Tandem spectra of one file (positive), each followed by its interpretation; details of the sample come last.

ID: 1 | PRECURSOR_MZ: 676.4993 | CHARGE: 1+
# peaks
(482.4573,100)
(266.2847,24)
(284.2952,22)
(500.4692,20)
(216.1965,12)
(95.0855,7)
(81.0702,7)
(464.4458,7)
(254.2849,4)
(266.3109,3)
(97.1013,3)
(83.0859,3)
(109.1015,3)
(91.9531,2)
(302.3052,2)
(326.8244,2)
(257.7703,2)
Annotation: C36H70NO10+; most likely C36H69NO10 as [M+H]+. No structure assigned. (p = 0.96). RT 12.2 min.
Peaks:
- m/z 81.0702 C6H9+
- m/z 95.0855 C7H11+
- m/z 216.1965 C12H26NO2+
- m/z 266.2847 C18H36N+
- m/z 284.2952 C18H38NO+
- m/z 464.4458 C30H58NO2+
- m/z 482.4573 C30H60NO3+
- m/z 500.4692 C30H62NO4+
Candidates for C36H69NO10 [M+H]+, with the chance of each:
- CCCCCCCCCCCCCCCC(O)C(COC1OC(C(=O)O)C(O)C(O)C1O)NC(=O)C(O)CCCCCCCCCC (in silico) 0.19
- something else 0.81

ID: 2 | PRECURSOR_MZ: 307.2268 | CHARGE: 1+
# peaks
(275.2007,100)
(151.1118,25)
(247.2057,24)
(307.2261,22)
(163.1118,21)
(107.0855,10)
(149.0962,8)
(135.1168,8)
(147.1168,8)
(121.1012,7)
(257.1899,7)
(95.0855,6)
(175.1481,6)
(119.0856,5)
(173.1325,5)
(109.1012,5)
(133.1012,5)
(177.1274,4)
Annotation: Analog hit: FA 18:2;O3 | [M+H-2H2O]+ | delta +14.0157 | +CH2. (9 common, 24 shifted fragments) That gives C19H31O3+. The scaffold is a hypothesis. RT 9.9 min.
Peaks:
- m/z 95.0855 C7H11+
- m/z 107.0855 C8H11+
- m/z 109.1012 C8H13+
- m/z 119.0856 C9H11+
- m/z 121.1012 C9H13+
- m/z 133.1012 C10H13+
- m/z 135.1168 C10H15+
- m/z 147.1168 C11H15+
- m/z 149.0962 C10H13O+
- m/z 151.1118 C10H15O+
- m/z 163.1118 C11H15O+
- m/z 173.1325 C13H17+
- m/z 175.1481 C13H19+
- m/z 177.1274 C12H17O+
- m/z 247.2057 C17H27O+
- m/z 257.1899 C18H25O+
- m/z 275.2007 C18H27O2+
- m/z 307.2261 precursor

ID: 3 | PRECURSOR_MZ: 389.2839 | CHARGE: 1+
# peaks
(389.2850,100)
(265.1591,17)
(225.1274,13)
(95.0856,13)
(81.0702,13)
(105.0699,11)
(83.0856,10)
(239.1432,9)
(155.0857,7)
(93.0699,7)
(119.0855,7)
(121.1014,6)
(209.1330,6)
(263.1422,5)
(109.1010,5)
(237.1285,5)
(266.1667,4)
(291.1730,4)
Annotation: Precursor ion composition C28H37O+; no structure assigned. RT 12.2 min.
Peaks:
- m/z 81.0702 C6H9+
- m/z 83.0856 C6H11+
- m/z 93.0699 C7H9+
- m/z 95.0856 C7H11+
- m/z 105.0699 C8H9+
- m/z 109.1010 C8H13+
- m/z 119.0855 C9H11+
- m/z 121.1014 C9H13+
- m/z 155.0857 C12H11+
- m/z 209.1330 C16H17+
- m/z 225.1274 C16H17O+
- m/z 237.1285 C17H17O+
- m/z 239.1432 C17H19O+
- m/z 265.1591 C19H21O+
- m/z 266.1667 C19H22O+•
- m/z 389.2850 precursor

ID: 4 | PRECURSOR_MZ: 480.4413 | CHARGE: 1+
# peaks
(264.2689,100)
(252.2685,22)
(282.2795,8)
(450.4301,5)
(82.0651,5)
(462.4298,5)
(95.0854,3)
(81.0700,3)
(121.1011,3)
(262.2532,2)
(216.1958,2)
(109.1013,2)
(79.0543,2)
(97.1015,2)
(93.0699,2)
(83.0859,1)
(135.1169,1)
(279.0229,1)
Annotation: Head-group and chain ions give ceramide: Cer 18:1;O2/12:1, C30H57NO3, [M+H]+. RT 12.8 min.
Peaks:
- m/z 82.0651 C5H8N+
- m/z 252.2685 C17H34N+
- m/z 264.2689 C18H34N+
- m/z 282.2795 C18H36NO+
- m/z 450.4301 C29H56NO2+
- m/z 462.4298 C30H56NO2+

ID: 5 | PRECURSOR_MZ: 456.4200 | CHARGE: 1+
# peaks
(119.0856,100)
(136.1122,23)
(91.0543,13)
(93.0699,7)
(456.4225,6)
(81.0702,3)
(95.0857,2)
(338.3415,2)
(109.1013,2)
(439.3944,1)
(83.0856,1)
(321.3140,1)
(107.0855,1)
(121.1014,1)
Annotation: Composition C31H54NO+; not identified further. (p = 0.99). RT 12.1 min.
Peaks:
- m/z 91.0543 C7H7+
- m/z 93.0699 C7H9+
- m/z 119.0856 C9H11+
- m/z 136.1122 C9H14N+
- m/z 456.4225 precursor

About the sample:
Source given for the study: environmental samples
Acquired on: Q Exactive
Study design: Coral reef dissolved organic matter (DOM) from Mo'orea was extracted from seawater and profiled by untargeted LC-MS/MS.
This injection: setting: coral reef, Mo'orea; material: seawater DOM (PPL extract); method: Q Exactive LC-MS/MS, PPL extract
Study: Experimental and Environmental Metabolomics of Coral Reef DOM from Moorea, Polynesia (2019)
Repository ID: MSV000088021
